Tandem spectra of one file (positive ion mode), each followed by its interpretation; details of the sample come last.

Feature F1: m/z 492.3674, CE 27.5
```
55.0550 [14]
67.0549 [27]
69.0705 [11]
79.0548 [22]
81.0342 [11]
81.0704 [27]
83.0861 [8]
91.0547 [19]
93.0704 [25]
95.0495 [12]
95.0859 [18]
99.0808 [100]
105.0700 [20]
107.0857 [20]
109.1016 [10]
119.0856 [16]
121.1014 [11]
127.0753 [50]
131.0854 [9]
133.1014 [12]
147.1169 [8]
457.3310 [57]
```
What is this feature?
C29H50NO5+; most likely C29H46O5 as [M+NH4]+. No structure assigned.
Annotated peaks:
- m/z 55.0550 C4H7+
- m/z 67.0549 C5H7+
- m/z 69.0705 C5H9+
- m/z 79.0548 C6H7+
- m/z 81.0342 C5H5O+
- m/z 81.0704 C6H9+
- m/z 83.0861 C6H11+
- m/z 91.0547 C7H7+
- m/z 93.0704 C7H9+
- m/z 95.0495 C6H7O+
- m/z 95.0859 C7H11+
- m/z 99.0808 C6H11O+
- m/z 105.0700 C8H9+
- m/z 107.0857 C8H11+
- m/z 109.1016 C8H13+
- m/z 119.0856 C9H11+
- m/z 121.1014 C9H13+
- m/z 127.0753 C7H11O2+
- m/z 131.0854 C10H11+
- m/z 133.1014 C10H13+
- m/z 147.1169 C11H15+
- m/z 457.3310 C29H45O4+

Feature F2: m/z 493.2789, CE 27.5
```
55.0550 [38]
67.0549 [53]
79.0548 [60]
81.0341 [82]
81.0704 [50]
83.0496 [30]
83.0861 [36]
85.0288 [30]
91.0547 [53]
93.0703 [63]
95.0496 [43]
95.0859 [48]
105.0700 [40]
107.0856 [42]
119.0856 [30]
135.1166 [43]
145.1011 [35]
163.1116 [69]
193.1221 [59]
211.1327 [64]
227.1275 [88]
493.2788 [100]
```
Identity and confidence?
Best ion formula, uncertain: C27H41O8+.
Annotated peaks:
- m/z 55.0550 C4H7+
- m/z 67.0549 C5H7+
- m/z 79.0548 C6H7+
- m/z 81.0341 C5H5O+
- m/z 81.0704 C6H9+
- m/z 83.0496 C5H7O+
- m/z 83.0861 C6H11+
- m/z 85.0288 C4H5O2+
- m/z 91.0547 C7H7+
- m/z 93.0703 C7H9+
- m/z 95.0496 C6H7O+
- m/z 95.0859 C7H11+
- m/z 105.0700 C8H9+
- m/z 107.0856 C8H11+
- m/z 119.0856 C9H11+
- m/z 135.1166 C10H15+
- m/z 145.1011 C11H13+
- m/z 163.1116 C11H15O+
- m/z 193.1221 C12H17O2+
- m/z 211.1327 C12H19O3+
- m/z 227.1275 C12H19O4+
- m/z 493.2788 precursor

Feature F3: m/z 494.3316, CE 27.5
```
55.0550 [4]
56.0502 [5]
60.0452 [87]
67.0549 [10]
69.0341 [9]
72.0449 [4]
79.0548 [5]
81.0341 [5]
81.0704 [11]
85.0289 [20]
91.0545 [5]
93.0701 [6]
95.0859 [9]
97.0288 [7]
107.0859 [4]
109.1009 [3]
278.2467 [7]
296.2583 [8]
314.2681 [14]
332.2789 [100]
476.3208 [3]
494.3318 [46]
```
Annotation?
C24H48NO9+; most likely C24H47NO9 as [M+H]+. No structure assigned. Class: Fatty Acyls.
Annotated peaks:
- m/z 56.0502 C3H6N+
- m/z 60.0452 C2H6NO+
- m/z 67.0549 C5H7+
- m/z 69.0341 C4H5O+
- m/z 79.0548 C6H7+
- m/z 81.0341 C5H5O+
- m/z 81.0704 C6H9+
- m/z 85.0289 C4H5O2+
- m/z 91.0545 C7H7+
- m/z 93.0701 C7H9+
- m/z 95.0859 C7H11+
- m/z 97.0288 C5H5O2+
- m/z 107.0859 C8H11+
- m/z 296.2583 C18H34NO2+
- m/z 332.2789 C18H38NO4+
- m/z 494.3318 precursor

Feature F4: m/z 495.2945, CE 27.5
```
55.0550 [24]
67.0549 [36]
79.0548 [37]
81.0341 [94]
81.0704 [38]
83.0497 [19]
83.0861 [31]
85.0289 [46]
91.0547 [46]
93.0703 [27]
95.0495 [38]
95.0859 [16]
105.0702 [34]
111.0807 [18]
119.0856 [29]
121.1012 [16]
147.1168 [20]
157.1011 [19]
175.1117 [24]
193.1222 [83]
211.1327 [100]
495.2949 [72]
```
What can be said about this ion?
Best ion formula, uncertain: C27H43O8+.
Annotated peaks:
- m/z 55.0550 C4H7+
- m/z 67.0549 C5H7+
- m/z 79.0548 C6H7+
- m/z 81.0341 C5H5O+
- m/z 81.0704 C6H9+
- m/z 83.0497 C5H7O+
- m/z 83.0861 C6H11+
- m/z 85.0289 C4H5O2+
- m/z 91.0547 C7H7+
- m/z 93.0703 C7H9+
- m/z 95.0495 C6H7O+
- m/z 95.0859 C7H11+
- m/z 105.0702 C8H9+
- m/z 111.0807 C7H11O+
- m/z 119.0856 C9H11+
- m/z 121.1012 C9H13+
- m/z 147.1168 C11H15+
- m/z 157.1011 C12H13+
- m/z 175.1117 C12H15O+
- m/z 193.1222 C12H17O2+
- m/z 211.1327 C12H19O3+
- m/z 495.2949 precursor

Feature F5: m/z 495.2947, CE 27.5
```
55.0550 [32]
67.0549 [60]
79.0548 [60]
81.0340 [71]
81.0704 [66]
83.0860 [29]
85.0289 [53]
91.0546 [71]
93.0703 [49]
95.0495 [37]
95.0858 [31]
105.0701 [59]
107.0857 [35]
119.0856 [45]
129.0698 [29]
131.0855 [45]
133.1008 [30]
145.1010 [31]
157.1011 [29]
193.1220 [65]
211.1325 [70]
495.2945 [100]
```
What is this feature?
Best ion formula, uncertain: C27H43O8+.
Annotated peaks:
- m/z 55.0550 C4H7+
- m/z 67.0549 C5H7+
- m/z 79.0548 C6H7+
- m/z 81.0340 C5H5O+
- m/z 81.0704 C6H9+
- m/z 83.0860 C6H11+
- m/z 85.0289 C4H5O2+
- m/z 91.0546 C7H7+
- m/z 93.0703 C7H9+
- m/z 95.0495 C6H7O+
- m/z 95.0858 C7H11+
- m/z 105.0701 C8H9+
- m/z 107.0857 C8H11+
- m/z 119.0856 C9H11+
- m/z 129.0698 C10H9+
- m/z 131.0855 C10H11+
- m/z 133.1008 C10H13+
- m/z 145.1010 C11H13+
- m/z 157.1011 C12H13+
- m/z 193.1220 C12H17O2+
- m/z 211.1325 C12H19O3+
- m/z 495.2945 precursor

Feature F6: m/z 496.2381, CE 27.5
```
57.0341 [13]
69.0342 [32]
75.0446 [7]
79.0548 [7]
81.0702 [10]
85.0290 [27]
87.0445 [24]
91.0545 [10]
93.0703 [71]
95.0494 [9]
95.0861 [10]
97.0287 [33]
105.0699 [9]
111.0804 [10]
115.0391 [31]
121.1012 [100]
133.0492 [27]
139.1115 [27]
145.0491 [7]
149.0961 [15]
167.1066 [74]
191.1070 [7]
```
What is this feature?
C21H38NO12+; most likely C21H34O12 as [M+NH4]+. No structure assigned.
Annotated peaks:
- m/z 57.0341 C3H5O+
- m/z 69.0342 C4H5O+
- m/z 75.0446 C3H7O2+
- m/z 79.0548 C6H7+
- m/z 81.0702 C6H9+
- m/z 85.0290 C4H5O2+
- m/z 87.0445 C4H7O2+
- m/z 91.0545 C7H7+
- m/z 93.0703 C7H9+
- m/z 95.0494 C6H7O+
- m/z 95.0861 C7H11+
- m/z 97.0287 C5H5O2+
- m/z 105.0699 C8H9+
- m/z 111.0804 C7H11O+
- m/z 115.0391 C5H7O3+
- m/z 121.1012 C9H13+
- m/z 133.0492 C5H9O4+
- m/z 139.1115 C9H15O+
- m/z 145.0491 C6H9O4+
- m/z 149.0961 C10H13O+
- m/z 167.1066 C10H15O2+
- m/z 191.1070 C12H15O2+

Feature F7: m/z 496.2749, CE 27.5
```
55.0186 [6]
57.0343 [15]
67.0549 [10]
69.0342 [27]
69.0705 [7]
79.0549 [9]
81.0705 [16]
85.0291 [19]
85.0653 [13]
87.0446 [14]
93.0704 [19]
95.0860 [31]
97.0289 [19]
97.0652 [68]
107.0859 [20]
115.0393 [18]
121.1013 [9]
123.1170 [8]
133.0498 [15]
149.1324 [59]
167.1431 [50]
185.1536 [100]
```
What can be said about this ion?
C22H42NO11+; most likely C22H38O11 as [M+NH4]+. No structure assigned.
Annotated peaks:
- m/z 55.0186 C3H3O+
- m/z 57.0343 C3H5O+
- m/z 67.0549 C5H7+
- m/z 69.0342 C4H5O+
- m/z 69.0705 C5H9+
- m/z 79.0549 C6H7+
- m/z 81.0705 C6H9+
- m/z 85.0291 C4H5O2+
- m/z 85.0653 C5H9O+
- m/z 87.0446 C4H7O2+
- m/z 93.0704 C7H9+
- m/z 95.0860 C7H11+
- m/z 97.0289 C5H5O2+
- m/z 97.0652 C6H9O+
- m/z 107.0859 C8H11+
- m/z 115.0393 C5H7O3+
- m/z 121.1013 C9H13+
- m/z 123.1170 C9H15+
- m/z 133.0498 C5H9O4+
- m/z 149.1324 C11H17+
- m/z 167.1431 C11H19O+
- m/z 185.1536 C11H21O2+

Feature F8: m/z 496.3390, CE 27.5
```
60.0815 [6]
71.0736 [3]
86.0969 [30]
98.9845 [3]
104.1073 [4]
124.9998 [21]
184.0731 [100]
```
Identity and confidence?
Lipid: LPC 16:0 (C24H50NO7P, [M+H]+).
Annotated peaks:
- m/z 60.0815 C3H10N+
- m/z 86.0969 C5H12N+
- m/z 124.9998 C2H6O4P+
- m/z 184.0731 C5H15NO4P+

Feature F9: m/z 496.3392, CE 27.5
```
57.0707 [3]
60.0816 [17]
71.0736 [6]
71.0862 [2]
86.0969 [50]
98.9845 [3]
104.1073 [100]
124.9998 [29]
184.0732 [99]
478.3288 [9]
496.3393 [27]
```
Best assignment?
Lipid: LPC 16:0 (C24H50NO7P, [M+H]+).
Annotated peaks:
- m/z 60.0816 C3H10N+
- m/z 86.0969 C5H12N+
- m/z 104.1073 C5H14NO+
- m/z 124.9998 C2H6O4P+
- m/z 184.0732 C5H15NO4P+
- m/z 478.3288 C24H49NO6P+
- m/z 496.3393 precursor

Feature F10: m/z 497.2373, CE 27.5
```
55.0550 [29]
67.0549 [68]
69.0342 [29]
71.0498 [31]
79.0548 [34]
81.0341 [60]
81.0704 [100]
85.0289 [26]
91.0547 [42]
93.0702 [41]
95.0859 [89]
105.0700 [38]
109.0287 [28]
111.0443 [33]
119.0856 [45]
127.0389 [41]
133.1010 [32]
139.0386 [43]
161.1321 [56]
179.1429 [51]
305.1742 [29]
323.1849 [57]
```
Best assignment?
Composition C25H37O10+; not identified further.
Annotated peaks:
- m/z 55.0550 C4H7+
- m/z 67.0549 C5H7+
- m/z 69.0342 C4H5O+
- m/z 71.0498 C4H7O+
- m/z 79.0548 C6H7+
- m/z 81.0341 C5H5O+
- m/z 81.0704 C6H9+
- m/z 85.0289 C4H5O2+
- m/z 91.0547 C7H7+
- m/z 93.0702 C7H9+
- m/z 95.0859 C7H11+
- m/z 105.0700 C8H9+
- m/z 109.0287 C6H5O2+
- m/z 111.0443 C6H7O2+
- m/z 119.0856 C9H11+
- m/z 127.0389 C6H7O3+
- m/z 133.1010 C10H13+
- m/z 139.0386 C7H7O3+
- m/z 161.1321 C12H17+
- m/z 179.1429 C12H19O+
- m/z 305.1742 C18H25O4+
- m/z 323.1849 C18H27O5+

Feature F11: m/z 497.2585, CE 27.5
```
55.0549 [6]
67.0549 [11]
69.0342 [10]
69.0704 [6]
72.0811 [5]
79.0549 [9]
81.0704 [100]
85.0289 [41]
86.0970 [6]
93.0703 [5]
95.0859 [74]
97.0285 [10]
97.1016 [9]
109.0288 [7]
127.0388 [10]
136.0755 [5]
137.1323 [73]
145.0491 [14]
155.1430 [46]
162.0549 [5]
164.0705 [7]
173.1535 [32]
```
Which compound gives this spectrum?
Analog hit: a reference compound | CC(C)CCC(O)CCOC1OC(CO)C(O)C(O)C1OC1OC(CO)C(O)C(O)C1O | [M+H]+ | delta +26.0157 | +C2H2. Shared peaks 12, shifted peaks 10. So [M+H]+ of C22H40O12. Probably C2H2 more (two carbons and a double bond); the site is not known. The link is tentative. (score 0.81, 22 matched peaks).
Annotated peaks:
- m/z 55.0549 C4H7+
- m/z 67.0549 C5H7+
- m/z 69.0342 C4H5O+
- m/z 69.0704 C5H9+
- m/z 79.0549 C6H7+
- m/z 81.0704 C6H9+
- m/z 85.0289 C4H5O2+
- m/z 93.0703 C7H9+
- m/z 95.0859 C7H11+
- m/z 97.0285 C5H5O2+
- m/z 109.0288 C6H5O2+
- m/z 127.0388 C6H7O3+
- m/z 137.1323 C10H17+
- m/z 145.0491 C6H9O4+
- m/z 155.1430 C10H19O+
- m/z 173.1535 C10H21O2+

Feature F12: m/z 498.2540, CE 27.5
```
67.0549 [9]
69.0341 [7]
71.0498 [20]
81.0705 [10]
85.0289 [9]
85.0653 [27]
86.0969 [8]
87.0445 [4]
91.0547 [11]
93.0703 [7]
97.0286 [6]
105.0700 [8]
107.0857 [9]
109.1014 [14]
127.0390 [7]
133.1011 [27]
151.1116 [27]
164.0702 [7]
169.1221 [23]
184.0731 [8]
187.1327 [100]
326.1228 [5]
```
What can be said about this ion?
C21H40NO12+; most likely C21H36O12 as [M+NH4]+. No structure assigned.
Annotated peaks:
- m/z 67.0549 C5H7+
- m/z 69.0341 C4H5O+
- m/z 71.0498 C4H7O+
- m/z 81.0705 C6H9+
- m/z 85.0289 C4H5O2+
- m/z 85.0653 C5H9O+
- m/z 87.0445 C4H7O2+
- m/z 91.0547 C7H7+
- m/z 93.0703 C7H9+
- m/z 97.0286 C5H5O2+
- m/z 105.0700 C8H9+
- m/z 107.0857 C8H11+
- m/z 109.1014 C8H13+
- m/z 127.0390 C6H7O3+
- m/z 133.1011 C10H13+
- m/z 151.1116 C10H15O+
- m/z 164.0702 C9H10NO2+
- m/z 169.1221 C10H17O2+
- m/z 187.1327 C10H19O3+

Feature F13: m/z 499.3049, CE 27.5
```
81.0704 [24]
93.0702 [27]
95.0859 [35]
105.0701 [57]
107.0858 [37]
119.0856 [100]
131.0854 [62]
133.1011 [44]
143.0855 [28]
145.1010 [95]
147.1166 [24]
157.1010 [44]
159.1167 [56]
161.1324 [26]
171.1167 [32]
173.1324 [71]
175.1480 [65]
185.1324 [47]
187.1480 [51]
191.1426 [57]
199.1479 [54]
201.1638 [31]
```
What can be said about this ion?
Composition C30H43O6+; not identified further. Class: Prenol lipids.
Annotated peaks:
- m/z 81.0704 C6H9+
- m/z 93.0702 C7H9+
- m/z 95.0859 C7H11+
- m/z 105.0701 C8H9+
- m/z 107.0858 C8H11+
- m/z 119.0856 C9H11+
- m/z 131.0854 C10H11+
- m/z 133.1011 C10H13+
- m/z 143.0855 C11H11+
- m/z 145.1010 C11H13+
- m/z 147.1166 C11H15+
- m/z 157.1010 C12H13+
- m/z 159.1167 C12H15+
- m/z 161.1324 C12H17+
- m/z 171.1167 C13H15+
- m/z 173.1324 C13H17+
- m/z 175.1480 C13H19+
- m/z 185.1324 C14H17+
- m/z 187.1480 C14H19+
- m/z 191.1426 C13H19O+
- m/z 199.1479 C15H19+
- m/z 201.1638 C15H21+

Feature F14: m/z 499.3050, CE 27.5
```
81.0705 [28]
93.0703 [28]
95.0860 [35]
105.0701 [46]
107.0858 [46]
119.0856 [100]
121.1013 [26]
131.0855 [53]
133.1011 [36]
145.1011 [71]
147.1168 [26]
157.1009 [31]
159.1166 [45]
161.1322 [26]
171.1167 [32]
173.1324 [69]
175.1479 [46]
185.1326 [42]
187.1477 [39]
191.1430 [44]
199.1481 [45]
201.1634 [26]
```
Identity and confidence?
Composition C30H43O6+; not identified further.
Annotated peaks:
- m/z 81.0705 C6H9+
- m/z 93.0703 C7H9+
- m/z 95.0860 C7H11+
- m/z 105.0701 C8H9+
- m/z 107.0858 C8H11+
- m/z 119.0856 C9H11+
- m/z 121.1013 C9H13+
- m/z 131.0855 C10H11+
- m/z 133.1011 C10H13+
- m/z 145.1011 C11H13+
- m/z 147.1168 C11H15+
- m/z 157.1009 C12H13+
- m/z 159.1166 C12H15+
- m/z 161.1322 C12H17+
- m/z 171.1167 C13H15+
- m/z 173.1324 C13H17+
- m/z 175.1479 C13H19+
- m/z 185.1326 C14H17+
- m/z 187.1477 C14H19+
- m/z 191.1430 C13H19O+
- m/z 199.1481 C15H19+
- m/z 201.1634 C15H21+

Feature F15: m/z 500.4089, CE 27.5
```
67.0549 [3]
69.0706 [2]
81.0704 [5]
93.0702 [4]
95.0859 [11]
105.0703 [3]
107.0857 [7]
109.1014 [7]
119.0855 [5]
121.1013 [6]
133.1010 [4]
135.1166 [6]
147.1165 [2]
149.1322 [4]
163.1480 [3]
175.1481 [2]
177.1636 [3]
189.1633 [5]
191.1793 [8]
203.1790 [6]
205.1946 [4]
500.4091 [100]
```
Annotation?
Composition C32H54NO3+; not identified further.
Annotated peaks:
- m/z 67.0549 C5H7+
- m/z 69.0706 C5H9+
- m/z 81.0704 C6H9+
- m/z 93.0702 C7H9+
- m/z 95.0859 C7H11+
- m/z 105.0703 C8H9+
- m/z 107.0857 C8H11+
- m/z 109.1014 C8H13+
- m/z 119.0855 C9H11+
- m/z 121.1013 C9H13+
- m/z 133.1010 C10H13+
- m/z 135.1166 C10H15+
- m/z 147.1165 C11H15+
- m/z 149.1322 C11H17+
- m/z 163.1480 C12H19+
- m/z 175.1481 C13H19+
- m/z 177.1636 C13H21+
- m/z 189.1633 C14H21+
- m/z 191.1793 C14H23+
- m/z 203.1790 C15H23+
- m/z 205.1946 C15H25+
- m/z 500.4091 precursor

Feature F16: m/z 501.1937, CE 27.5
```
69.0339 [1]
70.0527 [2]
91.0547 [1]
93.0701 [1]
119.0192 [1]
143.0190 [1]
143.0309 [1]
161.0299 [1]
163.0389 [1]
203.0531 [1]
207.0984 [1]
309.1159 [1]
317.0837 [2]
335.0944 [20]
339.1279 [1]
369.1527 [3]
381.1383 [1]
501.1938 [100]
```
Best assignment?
C21H34NaO12+; most likely C21H34O12 as [M+Na]+. No structure assigned.
Annotated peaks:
- m/z 91.0547 C7H7+
- m/z 93.0701 C7H9+
- m/z 203.0531 C6H12NaO6+
- m/z 317.0837 C11H18NaO9+
- m/z 335.0944 C11H20NaO10+
- m/z 369.1527 C16H26NaO8+
- m/z 381.1383 C15H25O11+
- m/z 501.1938 precursor

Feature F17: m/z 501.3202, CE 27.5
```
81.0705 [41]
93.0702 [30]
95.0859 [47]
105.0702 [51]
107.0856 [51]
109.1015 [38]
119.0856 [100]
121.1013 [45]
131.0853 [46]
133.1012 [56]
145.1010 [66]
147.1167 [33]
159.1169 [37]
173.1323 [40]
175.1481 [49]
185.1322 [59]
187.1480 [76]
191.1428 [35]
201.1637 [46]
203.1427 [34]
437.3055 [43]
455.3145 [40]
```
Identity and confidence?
Level 3: related to the [M+H]+ ion of ilexgeninA, CC1CCC2(C(=O)O)CCC3(C)C(=CCC4C5(C)CCC(O)C(C)(C(=O)O)C5CCC43C)C2C1(C)O, with -H2 (-2.0157 Da). 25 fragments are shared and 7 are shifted. Ion C30H45O6+, neutral C30H44O6. The formula is firmer than the structure.
Annotated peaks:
- m/z 81.0705 C6H9+
- m/z 93.0702 C7H9+
- m/z 95.0859 C7H11+
- m/z 105.0702 C8H9+
- m/z 107.0856 C8H11+
- m/z 109.1015 C8H13+
- m/z 119.0856 C9H11+
- m/z 121.1013 C9H13+
- m/z 131.0853 C10H11+
- m/z 133.1012 C10H13+
- m/z 145.1010 C11H13+
- m/z 147.1167 C11H15+
- m/z 159.1169 C12H15+
- m/z 173.1323 C13H17+
- m/z 175.1481 C13H19+
- m/z 185.1322 C14H17+
- m/z 187.1480 C14H19+
- m/z 191.1428 C13H19O+
- m/z 201.1637 C15H21+
- m/z 437.3055 C29H41O3+

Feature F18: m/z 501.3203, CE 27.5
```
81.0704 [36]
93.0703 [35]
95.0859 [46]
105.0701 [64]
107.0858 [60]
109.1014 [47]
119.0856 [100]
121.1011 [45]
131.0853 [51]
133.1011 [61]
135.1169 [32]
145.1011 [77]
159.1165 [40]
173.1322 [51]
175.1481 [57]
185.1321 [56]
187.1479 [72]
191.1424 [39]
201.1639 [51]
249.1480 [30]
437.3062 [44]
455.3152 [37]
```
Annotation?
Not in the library, but it fragments like ilexgeninA (CC1CCC2(C(=O)O)CCC3(C)C(=CCC4C5(C)CCC(O)C(C)(C(=O)O)C5CCC43C)C2C1(C)O) offset by -2.0157 = -H2. (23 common, 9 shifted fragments) Likely C30H44O6, observed as [M+H]+. The formula is firmer than the structure.
Annotated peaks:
- m/z 81.0704 C6H9+
- m/z 93.0703 C7H9+
- m/z 95.0859 C7H11+
- m/z 105.0701 C8H9+
- m/z 107.0858 C8H11+
- m/z 109.1014 C8H13+
- m/z 119.0856 C9H11+
- m/z 121.1011 C9H13+
- m/z 131.0853 C10H11+
- m/z 133.1011 C10H13+
- m/z 135.1169 C10H15+
- m/z 145.1011 C11H13+
- m/z 159.1165 C12H15+
- m/z 173.1322 C13H17+
- m/z 175.1481 C13H19+
- m/z 185.1321 C14H17+
- m/z 187.1479 C14H19+
- m/z 191.1424 C13H19O+
- m/z 201.1639 C15H21+
- m/z 437.3062 C29H41O3+

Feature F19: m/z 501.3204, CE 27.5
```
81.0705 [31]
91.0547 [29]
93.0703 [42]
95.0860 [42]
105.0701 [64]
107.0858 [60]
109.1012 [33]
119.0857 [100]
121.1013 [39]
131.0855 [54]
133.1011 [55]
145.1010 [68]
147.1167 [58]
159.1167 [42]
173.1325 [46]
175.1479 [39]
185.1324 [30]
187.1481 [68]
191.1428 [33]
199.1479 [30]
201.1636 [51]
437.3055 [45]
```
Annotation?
Composition C30H45O6+; not identified further.
Annotated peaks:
- m/z 81.0705 C6H9+
- m/z 91.0547 C7H7+
- m/z 93.0703 C7H9+
- m/z 95.0860 C7H11+
- m/z 105.0701 C8H9+
- m/z 107.0858 C8H11+
- m/z 109.1012 C8H13+
- m/z 119.0857 C9H11+
- m/z 121.1013 C9H13+
- m/z 131.0855 C10H11+
- m/z 133.1011 C10H13+
- m/z 145.1010 C11H13+
- m/z 147.1167 C11H15+
- m/z 159.1167 C12H15+
- m/z 173.1325 C13H17+
- m/z 175.1479 C13H19+
- m/z 185.1324 C14H17+
- m/z 187.1481 C14H19+
- m/z 191.1428 C13H19O+
- m/z 199.1479 C15H19+
- m/z 201.1636 C15H21+
- m/z 437.3055 C29H41O3+

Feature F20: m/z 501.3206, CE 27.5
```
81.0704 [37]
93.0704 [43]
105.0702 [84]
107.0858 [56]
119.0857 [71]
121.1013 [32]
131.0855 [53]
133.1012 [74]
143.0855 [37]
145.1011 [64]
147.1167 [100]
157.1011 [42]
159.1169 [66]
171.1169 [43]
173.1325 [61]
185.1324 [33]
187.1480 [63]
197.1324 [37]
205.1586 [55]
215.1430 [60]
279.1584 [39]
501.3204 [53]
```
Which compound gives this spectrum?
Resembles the [M+H-H2O]+ spectrum of 9-acetyl-17-hydroxy-10,14-dimethyl-20-oxahexacyclo[11.9.0.0<2,10>.0<4,9>.0<14, 19>.0<19,21>]docosane (CC(=O)C12CCCCC1CC1C3CC4OC45CC(O)CCC5(C)C3CCC12C, m/z 369.2788); the precursor differs by +C5H8O4. (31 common, 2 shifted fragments) That gives C30H45O6+. The formula is firmer than the structure.
Annotated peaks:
- m/z 81.0704 C6H9+
- m/z 93.0704 C7H9+
- m/z 105.0702 C8H9+
- m/z 107.0858 C8H11+
- m/z 119.0857 C9H11+
- m/z 121.1013 C9H13+
- m/z 131.0855 C10H11+
- m/z 133.1012 C10H13+
- m/z 143.0855 C11H11+
- m/z 145.1011 C11H13+
- m/z 147.1167 C11H15+
- m/z 157.1011 C12H13+
- m/z 159.1169 C12H15+
- m/z 171.1169 C13H15+
- m/z 173.1325 C13H17+
- m/z 185.1324 C14H17+
- m/z 187.1480 C14H19+
- m/z 197.1324 C15H17+
- m/z 279.1584 C16H23O4+
- m/z 501.3204 precursor

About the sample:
Species named by the depositors: Catalpa ovata
Instrument: Q Exactive
Project: Reference metabolome of Catalpa ovata, several tissues, redundant spectra removed
